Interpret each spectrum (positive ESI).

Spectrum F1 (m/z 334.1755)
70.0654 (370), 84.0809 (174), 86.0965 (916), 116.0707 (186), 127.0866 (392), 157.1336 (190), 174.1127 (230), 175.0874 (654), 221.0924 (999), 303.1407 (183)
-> Best ion formula, uncertain: C17H24N3O4+. May be an in-source fragment. Eluted at 121 s.
Peak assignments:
221.0924 C11H13N2O3+
175.0874 C10H11N2O+
174.1127 C8H16NO3+
157.1336 C8H17N2O+
127.0866 C6H11N2O+
116.0707 C5H10NO2+
86.0965 C5H12N+
84.0809 C5H10N+
70.0654 C4H8N+

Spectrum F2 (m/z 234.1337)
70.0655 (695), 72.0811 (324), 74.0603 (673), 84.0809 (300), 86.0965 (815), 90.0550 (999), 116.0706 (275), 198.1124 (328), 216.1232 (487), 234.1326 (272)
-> C10H20NO5+; most likely C10H19NO5 as [M+H]+. No structure assigned. Eluted at 63 s.
Possible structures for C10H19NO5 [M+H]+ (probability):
CC(O)C(C)(C)C(O)C(=O)NCCC(=O)O 0.36
other 0.64
Peak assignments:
234.1326 C10H20NO5+ precursor
216.1232 C10H18NO4+ loss of H2O
198.1124 C10H16NO3+ loss of 2 H2O
116.0706 C5H10NO2+
90.0550 C3H8NO2+
86.0965 C5H12N+
84.0809 C5H10N+
74.0603 C3H8NO+
72.0811 C4H10N+
70.0655 C4H8N+

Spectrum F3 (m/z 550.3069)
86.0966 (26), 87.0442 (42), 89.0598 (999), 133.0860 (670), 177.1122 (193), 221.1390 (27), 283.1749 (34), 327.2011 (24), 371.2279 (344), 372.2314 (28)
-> C22H48NO14+; most likely C22H44O14 as [M+NH4]+. No structure assigned. Likely class: Organooxygen compounds. Eluted at 135 s.
Possible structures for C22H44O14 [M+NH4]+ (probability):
OCCOCCOCCOCCOCCOCCOCCOCCOC1OC(CO)C(O)C(O)C1O (in silico) 0.20
other 0.80
Peak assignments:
371.2279 C16H35O9+
177.1122 C8H17O4+
89.0598 C4H9O2+
87.0442 C4H7O2+

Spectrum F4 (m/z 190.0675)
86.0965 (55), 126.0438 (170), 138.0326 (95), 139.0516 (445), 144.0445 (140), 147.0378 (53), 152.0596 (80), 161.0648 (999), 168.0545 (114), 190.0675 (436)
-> Unassigned. Eluted at 130 s.

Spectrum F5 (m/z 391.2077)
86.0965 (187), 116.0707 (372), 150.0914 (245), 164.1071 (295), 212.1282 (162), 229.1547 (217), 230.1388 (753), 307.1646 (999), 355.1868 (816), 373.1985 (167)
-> C17H31N2O8+; most likely C17H30N2O8 as [M+H]+. No structure assigned. Likely class: Carboxylic acids and derivatives. Eluted at 60 s.
Possible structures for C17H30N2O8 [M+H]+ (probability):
CC(C)CC(NCC(=O)C(O)C(O)C(O)CO)C(=O)N1CCCC1C(=O)O (in silico) 0.15
other 0.85
Peak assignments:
373.1985 C17H29N2O7+ loss of H2O
355.1868 C17H27N2O6+ loss of 2 H2O
307.1646 C16H23N2O4+ loss of CH8O4
230.1388 C11H20NO4+
229.1547 C11H21N2O3+
212.1282 C11H18NO3+
164.1071 C10H14NO+
150.0914 C9H12NO+
116.0707 C5H10NO2+
86.0965 C5H12N+

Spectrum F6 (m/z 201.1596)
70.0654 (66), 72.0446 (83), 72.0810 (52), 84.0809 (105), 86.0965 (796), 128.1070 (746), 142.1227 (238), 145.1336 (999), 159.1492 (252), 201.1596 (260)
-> [M+H]+ of C10H20N2O2; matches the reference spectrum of CCC(=O)NCCCCCNC(C)=O. Eluted at 65 s.
Peak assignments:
201.1596 C10H21N2O2+ precursor
159.1492 C8H19N2O+ loss of C2H2O
145.1336 C7H17N2O+ loss of C3H4O
142.1227 C8H16NO+ loss of C2H5NO
128.1070 C7H14NO+ loss of C3H7NO
86.0965 C5H12N+
84.0809 C5H10N+
72.0810 C4H10N+
72.0446 C3H6NO+
70.0654 C4H8N+

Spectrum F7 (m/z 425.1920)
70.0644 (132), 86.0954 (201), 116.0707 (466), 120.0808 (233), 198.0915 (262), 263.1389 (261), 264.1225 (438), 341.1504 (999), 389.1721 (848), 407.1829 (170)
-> C20H29N2O8+; most likely C20H28N2O8 as [M+H]+. No structure assigned. Likely class: Carboxylic acids and derivatives. Eluted at 112 s.
Possible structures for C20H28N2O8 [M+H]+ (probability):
O=C(CNC(Cc1ccccc1)C(=O)N1CCCC1C(=O)O)C(O)C(O)C(O)CO (in silico) 0.13
O=C(O)C1CCCN1C(=O)C(Cc1ccccc1)NCC1(O)OC(CO)C(O)C1O (in silico) 0.04
other 0.83
Peak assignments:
407.1829 C20H27N2O7+ loss of H2O
389.1721 C20H25N2O6+ loss of 2 H2O
341.1504 C19H21N2O4+ loss of CH8O4
264.1225 C14H18NO4+
263.1389 C14H19N2O3+
198.0915 C13H12NO+
120.0808 C8H10N+
116.0707 C5H10NO2+
70.0644 C4H8N+

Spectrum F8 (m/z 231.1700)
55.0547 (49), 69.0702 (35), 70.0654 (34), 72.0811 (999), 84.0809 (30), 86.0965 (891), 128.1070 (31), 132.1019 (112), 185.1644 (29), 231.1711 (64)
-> Formula C11H22N2O3, ion [M+H]+. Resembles ValylIsoleucine (NC(C(=O)NC(C(=O)O)C(C)CC)C(C)C) but not peak for peak; possibly an isomer. Class: Organic acids and derivatives / Carboxylic acids and derivatives. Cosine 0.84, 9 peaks. Eluted at 73 s.
Peak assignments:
231.1711 C11H23N2O3+ precursor
185.1644 C10H21N2O+ loss of CH2O2
132.1019 C6H14NO2+ loss of C5H9NO
86.0965 C5H12N+
84.0809 C5H10N+
72.0811 C4H10N+
70.0654 C4H8N+
55.0547 C4H7+

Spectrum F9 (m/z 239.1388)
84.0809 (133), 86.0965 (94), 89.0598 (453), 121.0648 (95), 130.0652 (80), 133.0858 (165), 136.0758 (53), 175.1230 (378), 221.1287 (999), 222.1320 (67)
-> C12H19N2O3+; most likely C12H18N2O3 as [M+H]+. No structure assigned. Likely class: Carboxylic acids and derivatives. Eluted at 111 s.
Peak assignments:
221.1287 C12H17N2O2+ loss of H2O
175.1230 C11H15N2+ loss of CH2O2 + H2O
136.0758 C8H10NO+
130.0652 C9H8N+
121.0648 C8H9O+
86.0965 C5H12N+
84.0809 C5H10N+

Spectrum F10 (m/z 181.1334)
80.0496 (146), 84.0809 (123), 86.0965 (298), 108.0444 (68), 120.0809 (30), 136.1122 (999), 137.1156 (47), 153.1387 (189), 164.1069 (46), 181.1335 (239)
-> C10H17N2O+; most likely C10H16N2O as [M+H]+. No structure assigned. Eluted at 57 s.
Possible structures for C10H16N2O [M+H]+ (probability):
NCCCCCn1cccc1C=O (in silico) 0.19
other 0.81
Peak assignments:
181.1335 C10H17N2O+ precursor
164.1069 C10H14NO+ loss of NH3
153.1387 C9H17N2+ loss of CO
136.1122 C9H14N+ loss of CH3NO
108.0444 C6H6NO+ loss of C4H11N
86.0965 C5H12N+ loss of C5H5NO
84.0809 C5H10N+ loss of C5H7NO
80.0496 C5H6N+

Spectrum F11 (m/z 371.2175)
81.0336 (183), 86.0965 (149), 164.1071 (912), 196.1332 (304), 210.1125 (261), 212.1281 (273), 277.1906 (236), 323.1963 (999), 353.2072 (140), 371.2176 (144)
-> Best ion formula, uncertain: C18H31N2O6+. Eluted at 86 s.
Peak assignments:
371.2176 C18H31N2O6+ precursor
353.2072 C18H29N2O5+ loss of H2O
323.1963 C17H27N2O4+ loss of CH4O2
277.1906 C16H25N2O2+ loss of C2H6O4
212.1281 C11H18NO3+
210.1125 C11H16NO3+
196.1332 C11H18NO2+
164.1071 C10H14NO+
86.0965 C5H12N+
81.0336 C5H5O+

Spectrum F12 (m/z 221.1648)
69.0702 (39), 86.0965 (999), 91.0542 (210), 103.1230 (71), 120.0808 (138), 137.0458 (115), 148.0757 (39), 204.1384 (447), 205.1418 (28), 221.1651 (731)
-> C13H21N2O+; most likely C13H20N2O as [M+H]+. No structure assigned. Likely class: Benzene and substituted derivatives. Eluted at 53 s.
Possible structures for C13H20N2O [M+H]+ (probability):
N-(5-aminopentyl)-2-phenylacetamide, NCCCCCNC(=O)Cc1ccccc1 (in silico) 0.23
other 0.77
Peak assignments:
221.1651 C13H21N2O+ precursor
204.1384 C13H18NO+ loss of NH3
120.0808 C8H10N+
103.1230 C5H15N2+
91.0542 C7H7+
86.0965 C5H12N+

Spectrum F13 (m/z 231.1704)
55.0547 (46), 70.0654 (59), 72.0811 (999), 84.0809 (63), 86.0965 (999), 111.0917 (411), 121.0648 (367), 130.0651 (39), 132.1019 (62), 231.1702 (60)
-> Tentative: ValylIsoleucine (C11H22N2O3, [M+H]+), CCC(C)C(NC(=O)C(N)C(C)C)C(=O)O, or a close isomer. Alternative with the same formula: Leucylvaline (CC(C)CC(N)C(=O)NC(C(=O)O)C(C)C). Class: Carboxylic acids and derivatives. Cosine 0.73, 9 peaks. Eluted at 134 s.
Peak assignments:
231.1702 C11H23N2O3+ precursor
132.1019 C6H14NO2+ loss of C5H9NO
86.0965 C5H12N+
84.0809 C5H10N+
72.0811 C4H10N+
70.0654 C4H8N+
55.0547 C4H7+

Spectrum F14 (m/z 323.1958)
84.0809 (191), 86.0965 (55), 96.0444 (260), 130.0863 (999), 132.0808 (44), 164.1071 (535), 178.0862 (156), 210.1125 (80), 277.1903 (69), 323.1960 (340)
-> Ion formula C17H27N2O4+; adduct and structure open. Likely class: Carboxylic acids and derivatives. Eluted at 58 s.
Peak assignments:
323.1960 C17H27N2O4+ precursor
277.1903 C16H25N2O2+ loss of CH2O2
210.1125 C11H16NO3+
178.0862 C10H12NO2+
164.1071 C10H14NO+
132.0808 C9H10N+
130.0863 C6H12NO2+
96.0444 C5H6NO+
86.0965 C5H12N+
84.0809 C5H10N+

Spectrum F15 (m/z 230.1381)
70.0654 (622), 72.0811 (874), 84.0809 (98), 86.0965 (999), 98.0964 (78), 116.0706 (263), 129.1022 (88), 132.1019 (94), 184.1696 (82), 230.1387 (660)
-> Ion formula C11H20NO4+; adduct and structure open. Likely class: Carboxylic acids and derivatives. Eluted at 73 s.
Peak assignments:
230.1387 C11H20NO4+ precursor
132.1019 C6H14NO2+ loss of C5H6O2
116.0706 C5H10NO2+
98.0964 C6H12N+
86.0965 C5H12N+
84.0809 C5H10N+
72.0811 C4H10N+
70.0654 C4H8N+

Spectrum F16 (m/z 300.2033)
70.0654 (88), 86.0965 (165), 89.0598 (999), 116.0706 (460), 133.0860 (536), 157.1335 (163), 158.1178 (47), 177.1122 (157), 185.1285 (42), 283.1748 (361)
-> Ion formula C12H30NO7+; adduct and structure open. Likely class: Organooxygen compounds. Eluted at 65 s.
Peak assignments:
283.1748 C12H27O7+ loss of NH3
158.1178 C8H16NO2+
89.0598 C4H9O2+

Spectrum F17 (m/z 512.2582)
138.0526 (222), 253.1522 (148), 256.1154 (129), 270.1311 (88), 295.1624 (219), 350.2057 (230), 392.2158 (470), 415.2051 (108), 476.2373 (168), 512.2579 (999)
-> C22H39N3NaO9+; most likely C22H39N3O9 as [M+Na]+. No structure assigned. Likely class: Carboxylic acids and derivatives. Eluted at 97 s.
Peak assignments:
512.2579 C22H39N3NaO9+ precursor
415.2051 C17H32N2NaO8+ loss of C5H7NO
392.2158 C18H31N3NaO5+
350.2057 C16H29N3NaO4+
295.1624 C13H24N2NaO4+
270.1311 C11H21NNaO5+
256.1154 C10H19NNaO5+
253.1522 C11H22N2NaO3+
138.0526 C5H9NNaO2+

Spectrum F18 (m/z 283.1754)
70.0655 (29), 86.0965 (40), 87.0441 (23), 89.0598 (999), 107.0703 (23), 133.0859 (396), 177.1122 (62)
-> Hexaethylene glycol, C12H26O7, [M+H]+, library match (level 2). SMILES C(COCCO)OCCOCCOCCOCCO. Belongs to Organooxygen compounds. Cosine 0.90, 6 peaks. Co-elutes with F16, which gives this ion as a fragment: possibly formed in the source. Eluted at 64 s.
Peak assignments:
177.1122 C8H17O4+
89.0598 C4H9O2+
87.0441 C4H7O2+

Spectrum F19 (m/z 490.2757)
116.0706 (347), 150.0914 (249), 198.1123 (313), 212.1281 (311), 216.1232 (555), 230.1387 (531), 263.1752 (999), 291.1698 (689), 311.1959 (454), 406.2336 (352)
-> C22H40N3O9+; most likely C22H39N3O9 as [M+H]+. No structure assigned. Likely class: Carboxylic acids and derivatives. Eluted at 96 s.
Peak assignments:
406.2336 C21H32N3O5+ loss of CH8O4
311.1959 C16H27N2O4+
263.1752 C15H23N2O2+
230.1387 C11H20NO4+
216.1232 C10H18NO4+
212.1281 C11H18NO3+
198.1123 C10H16NO3+
150.0914 C9H12NO+
116.0706 C5H10NO2+

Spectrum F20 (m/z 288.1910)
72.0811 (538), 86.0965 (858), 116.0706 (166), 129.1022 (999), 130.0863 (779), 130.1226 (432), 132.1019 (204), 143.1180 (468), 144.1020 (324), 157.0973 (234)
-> C13H26N3O4+; most likely C13H25N3O4 as [M+H]+. No structure assigned. Eluted at 72 s.
Possible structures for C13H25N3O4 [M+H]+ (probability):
Gly-Ile-Val, CCC(C)C(NC(=O)CN)C(=O)NC(C(=O)O)C(C)C 0.07
Gly-Val-Ile, CCC(C)C(NC(=O)C(NC(=O)CN)C(C)C)C(=O)O 0.06
other 0.87
Peak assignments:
157.0973 C7H13N2O2+
144.1020 C7H14NO2+
143.1180 C7H15N2O+
132.1019 C6H14NO2+
130.1226 C7H16NO+
130.0863 C6H12NO2+
129.1022 C6H13N2O+
116.0706 C5H10NO2+
86.0965 C5H12N+
72.0811 C4H10N+

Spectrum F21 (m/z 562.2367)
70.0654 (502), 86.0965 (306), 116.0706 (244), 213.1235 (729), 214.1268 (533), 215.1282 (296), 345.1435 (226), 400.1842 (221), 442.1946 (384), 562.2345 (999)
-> C25H37N3NaO10+; most likely C25H37N3O10 as [M+Na]+. No structure assigned. Likely class: Carboxylic acids and derivatives. Eluted at 55 s.
Possible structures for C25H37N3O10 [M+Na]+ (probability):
CC(C)C(NCC(=O)C(O)C(O)C(O)CO)C(=O)NC(Cc1ccc(O)cc1)C(=O)N1CCCC1C(=O)O (in silico) 0.11
other 0.89
Peak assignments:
562.2345 C25H37N3NaO10+ precursor
442.1946 C21H29N3NaO6+
400.1842 C19H27N3NaO5+
215.1282 C11H19O4+
213.1235 C10H17N2O3+
116.0706 C5H10NO2+
86.0965 C5H12N+
70.0654 C4H8N+

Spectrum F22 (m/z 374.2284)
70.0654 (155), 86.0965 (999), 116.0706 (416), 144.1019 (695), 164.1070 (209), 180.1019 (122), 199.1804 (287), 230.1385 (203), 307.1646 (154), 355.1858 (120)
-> C17H32N3O6+; most likely C17H31N3O6 as [M+H]+. No structure assigned. Eluted at 61 s.
Peak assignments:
307.1646 C16H23N2O4+ loss of CH9NO2
230.1385 C11H20NO4+
199.1804 C11H23N2O+
180.1019 C10H14NO2+
164.1070 C10H14NO+
144.1019 C7H14NO2+
116.0706 C5H10NO2+
86.0965 C5H12N+
70.0654 C4H8N+

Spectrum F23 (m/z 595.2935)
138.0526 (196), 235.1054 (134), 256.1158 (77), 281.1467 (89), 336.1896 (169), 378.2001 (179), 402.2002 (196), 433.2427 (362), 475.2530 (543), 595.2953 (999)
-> C26H44N4NaO10+; most likely C26H44N4O10 as [M+Na]+. No structure assigned. Eluted at 82 s.
Peak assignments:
595.2953 C26H44N4NaO10+ precursor
433.2427 C20H34N4NaO5+
402.2002 C19H29N3NaO5+
378.2001 C17H29N3NaO5+
336.1896 C15H27N3NaO4+
256.1158 C10H19NNaO5+
235.1054 C10H16N2NaO3+
138.0526 C5H9NNaO2+

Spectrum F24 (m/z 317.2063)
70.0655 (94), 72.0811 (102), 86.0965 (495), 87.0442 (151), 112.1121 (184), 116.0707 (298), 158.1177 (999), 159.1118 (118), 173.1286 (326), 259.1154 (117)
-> C15H29N2O5+; most likely C15H28N2O5 as [M+H]+. No structure assigned. Likely class: Carboxylic acids and derivatives. Eluted at 106 s.
Peak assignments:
173.1286 C8H17N2O2+
158.1177 C8H16NO2+
116.0707 C5H10NO2+
112.1121 C7H14N+
87.0442 C4H7O2+
86.0965 C5H12N+
72.0811 C4H10N+
70.0655 C4H8N+

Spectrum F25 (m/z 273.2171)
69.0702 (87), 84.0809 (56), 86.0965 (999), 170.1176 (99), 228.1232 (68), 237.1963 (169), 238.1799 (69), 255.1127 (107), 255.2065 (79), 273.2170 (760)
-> C14H29N2O3+; most likely C14H28N2O3 as [M+H]+. No structure assigned. Likely class: Fatty Acyls. Eluted at 138 s.
Possible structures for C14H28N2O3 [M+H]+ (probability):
NCCCCCNC(=O)CCCCCCCC(=O)O (in silico) 0.20
other 0.80
Peak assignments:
273.2170 C14H29N2O3+ precursor
255.2065 C14H27N2O2+ loss of H2O
238.1799 C14H24NO2+ loss of H2O + NH3
237.1963 C14H25N2O+ loss of 2 H2O
170.1176 C9H16NO2+
86.0965 C5H12N+
84.0809 C5H10N+
69.0702 C5H9+

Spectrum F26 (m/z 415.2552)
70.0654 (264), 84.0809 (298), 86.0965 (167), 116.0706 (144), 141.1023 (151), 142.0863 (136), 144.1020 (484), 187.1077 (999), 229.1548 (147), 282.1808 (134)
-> C19H35N4O6+; most likely C19H34N4O6 as [M+H]+. No structure assigned. Likely class: Carboxylic acids and derivatives. Eluted at 55 s.
Peak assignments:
282.1808 C14H24N3O3+
229.1548 C11H21N2O3+
187.1077 C8H15N2O3+
144.1020 C7H14NO2+
142.0863 C7H12NO2+
141.1023 C7H13N2O+
116.0706 C5H10NO2+
86.0965 C5H12N+
84.0809 C5H10N+
70.0654 C4H8N+

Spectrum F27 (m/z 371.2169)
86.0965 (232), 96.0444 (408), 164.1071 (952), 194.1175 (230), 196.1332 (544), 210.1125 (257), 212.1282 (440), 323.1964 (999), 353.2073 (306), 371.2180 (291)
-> Best ion formula, uncertain: C18H31N2O6+. Eluted at 56 s.
Peak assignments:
371.2180 C18H31N2O6+ precursor
353.2073 C18H29N2O5+ loss of H2O
323.1964 C17H27N2O4+ loss of CH4O2
212.1282 C11H18NO3+
210.1125 C11H16NO3+
196.1332 C11H18NO2+
194.1175 C11H16NO2+
164.1071 C10H14NO+
96.0444 C5H6NO+
86.0965 C5H12N+

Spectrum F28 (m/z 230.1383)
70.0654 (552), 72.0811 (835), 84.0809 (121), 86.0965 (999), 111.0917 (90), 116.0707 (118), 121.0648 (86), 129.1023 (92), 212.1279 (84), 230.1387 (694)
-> Ion formula C11H20NO4+; adduct and structure open. Likely class: Carboxylic acids and derivatives. Eluted at 128 s.
Peak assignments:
230.1387 C11H20NO4+ precursor
212.1279 C11H18NO3+ loss of H2O
121.0648 C8H9O+
116.0707 C5H10NO2+
86.0965 C5H12N+
84.0809 C5H10N+
72.0811 C4H10N+
70.0654 C4H8N+

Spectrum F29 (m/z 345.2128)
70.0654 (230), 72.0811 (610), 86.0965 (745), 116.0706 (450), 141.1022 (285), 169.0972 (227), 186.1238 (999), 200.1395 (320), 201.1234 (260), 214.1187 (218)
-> C15H29N4O5+; most likely C15H28N4O5 as [M+H]+. No structure assigned. Eluted at 62 s.
Peak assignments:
214.1187 C9H16N3O3+
201.1234 C9H17N2O3+
200.1395 C9H18N3O2+
186.1238 C8H16N3O2+
169.0972 C8H13N2O2+
141.1022 C7H13N2O+
116.0706 C5H10NO2+
86.0965 C5H12N+
72.0811 C4H10N+
70.0654 C4H8N+

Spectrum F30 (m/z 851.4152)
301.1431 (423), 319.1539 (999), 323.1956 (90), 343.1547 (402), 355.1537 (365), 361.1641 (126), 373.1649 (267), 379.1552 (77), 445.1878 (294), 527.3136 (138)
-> No confident match or formula. Eluted at 110 s.

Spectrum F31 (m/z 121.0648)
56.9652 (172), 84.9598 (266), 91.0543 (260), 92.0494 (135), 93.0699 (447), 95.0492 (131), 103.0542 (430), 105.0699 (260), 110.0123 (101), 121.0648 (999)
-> Ion formula C8H9O+; adduct and structure open. Eluted at 100 s.
Peak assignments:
121.0648 C8H9O+ precursor
103.0542 C8H7+ loss of H2O
95.0492 C6H7O+ loss of C2H2
93.0699 C7H9+ loss of CO
91.0543 C7H7+ loss of CH2O

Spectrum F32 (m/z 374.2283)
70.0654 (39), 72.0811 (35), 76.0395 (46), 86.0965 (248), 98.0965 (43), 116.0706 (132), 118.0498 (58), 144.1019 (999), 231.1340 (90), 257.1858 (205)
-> C17H32N3O6+; most likely C17H31N3O6 as [M+H]+. No structure assigned. Eluted at 97 s.
Peak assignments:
257.1858 C13H25N2O3+
231.1340 C10H19N2O4+
144.1019 C7H14NO2+
118.0498 C4H8NO3+
116.0706 C5H10NO2+
98.0965 C6H12N+
86.0965 C5H12N+
76.0395 C2H6NO2+

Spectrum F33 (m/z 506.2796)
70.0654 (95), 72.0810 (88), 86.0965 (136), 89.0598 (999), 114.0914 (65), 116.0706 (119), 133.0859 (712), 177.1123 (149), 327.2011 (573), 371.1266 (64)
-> C20H44NO13+; most likely C20H40O13 as [M+NH4]+. No structure assigned. Likely class: Organooxygen compounds. Eluted at 107 s.
Possible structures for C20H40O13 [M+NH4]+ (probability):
OCCOCCOCCOCCOCCOCCOCCOC1OC(CO)C(O)C(O)C1O (in silico) 0.20
other 0.80
Peak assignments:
327.2011 C14H31O8+
177.1123 C8H17O4+
89.0598 C4H9O2+

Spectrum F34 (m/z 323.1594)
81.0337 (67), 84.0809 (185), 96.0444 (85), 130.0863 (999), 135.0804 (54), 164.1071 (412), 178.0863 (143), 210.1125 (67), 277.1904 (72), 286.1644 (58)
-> C16H23N2O5+; most likely C16H22N2O5 as [M+H]+. No structure assigned. Likely class: Carboxylic acids and derivatives. Eluted at 94 s.
Peak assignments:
210.1125 C11H16NO3+
178.0863 C10H12NO2+
164.1071 C10H14NO+
135.0804 C9H11O+
130.0863 C6H12NO2+
96.0444 C5H6NO+
84.0809 C5H10N+
81.0337 C5H5O+

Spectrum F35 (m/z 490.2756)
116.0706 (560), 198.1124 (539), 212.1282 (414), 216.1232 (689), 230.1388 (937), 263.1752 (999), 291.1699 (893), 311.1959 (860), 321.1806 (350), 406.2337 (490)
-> C22H40N3O9+; most likely C22H39N3O9 as [M+H]+. No structure assigned. Likely class: Carboxylic acids and derivatives. Eluted at 65 s.
Peak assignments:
406.2337 C21H32N3O5+ loss of CH8O4
311.1959 C16H27N2O4+
263.1752 C15H23N2O2+
230.1388 C11H20NO4+
216.1232 C10H18NO4+
212.1282 C11H18NO3+
198.1124 C10H16NO3+
116.0706 C5H10NO2+

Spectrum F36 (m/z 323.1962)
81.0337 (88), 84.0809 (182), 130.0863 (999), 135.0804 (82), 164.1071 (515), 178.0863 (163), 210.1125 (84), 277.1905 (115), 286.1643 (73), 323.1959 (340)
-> Ion formula C17H27N2O4+; adduct and structure open. Likely class: Carboxylic acids and derivatives. Eluted at 88 s.
Peak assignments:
323.1959 C17H27N2O4+ precursor
277.1905 C16H25N2O2+ loss of CH2O2
210.1125 C11H16NO3+
178.0863 C10H12NO2+
164.1071 C10H14NO+
135.0804 C9H11O+
130.0863 C6H12NO2+
84.0809 C5H10N+
81.0337 C5H5O+

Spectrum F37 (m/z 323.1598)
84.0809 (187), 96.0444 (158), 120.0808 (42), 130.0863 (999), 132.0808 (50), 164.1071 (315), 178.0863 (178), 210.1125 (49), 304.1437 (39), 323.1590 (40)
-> C16H23N2O5+; most likely C16H22N2O5 as [M+H]+. No structure assigned. Likely class: Carboxylic acids and derivatives. Eluted at 61 s.
Peak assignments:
323.1590 C16H23N2O5+ precursor
210.1125 C11H16NO3+
178.0863 C10H12NO2+
164.1071 C10H14NO+
132.0808 C9H10N+
130.0863 C6H12NO2+
120.0808 C8H10N+
96.0444 C5H6NO+
84.0809 C5H10N+

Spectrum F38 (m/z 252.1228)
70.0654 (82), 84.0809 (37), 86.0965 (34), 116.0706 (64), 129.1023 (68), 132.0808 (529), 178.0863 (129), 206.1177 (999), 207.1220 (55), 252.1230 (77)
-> C13H18NO4+; most likely C13H17NO4 as [M+H]+. No structure assigned. Likely class: Carboxylic acids and derivatives. Eluted at 93 s.
Possible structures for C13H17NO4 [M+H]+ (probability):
2-[(2-ethoxy-2-oxoethyl)amino]-3-phenylpropanoic acid, CCOC(=O)CNC(Cc1ccccc1)C(=O)O 0.19
2-[(2-ethoxyacetyl)amino]-3-phenylpropanoic acid, CCOCC(=O)NC(Cc1ccccc1)C(=O)O 0.13
other 0.68
Peak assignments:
252.1230 C13H18NO4+ precursor
206.1177 C12H16NO2+ loss of CH2O2
178.0863 C10H12NO2+ loss of C3H6O2
132.0808 C9H10N+
116.0706 C5H10NO2+
70.0654 C4H8N+

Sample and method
Organism or sample type: Homo sapiens
MS platform: Q Exactive
Study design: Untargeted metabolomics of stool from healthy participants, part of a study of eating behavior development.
Extract: ethanol-water (9:1)
Material: stool
Method: C18 RP-UHPLC, Q Exactive, positive mode
Clinical group: healthy
Project: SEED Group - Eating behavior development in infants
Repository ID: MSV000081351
